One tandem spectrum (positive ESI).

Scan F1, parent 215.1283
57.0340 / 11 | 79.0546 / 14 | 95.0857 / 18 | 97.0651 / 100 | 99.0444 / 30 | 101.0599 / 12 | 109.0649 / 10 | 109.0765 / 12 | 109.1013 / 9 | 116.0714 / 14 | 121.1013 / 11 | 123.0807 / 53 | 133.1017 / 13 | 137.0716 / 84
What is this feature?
Likely formula C11H18O4 ([M+H]+, ion C11H19O4+). Retention time: 3.3 min.

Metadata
Organism or sample type: Homo sapiens
Instrument: Q Exactive
Treatment: peroxymonosulfate bleaching
Material: tooth crown (enamel and dentin)
Method: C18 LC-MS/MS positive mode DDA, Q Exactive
Title: phase 3 300 human teeth samples
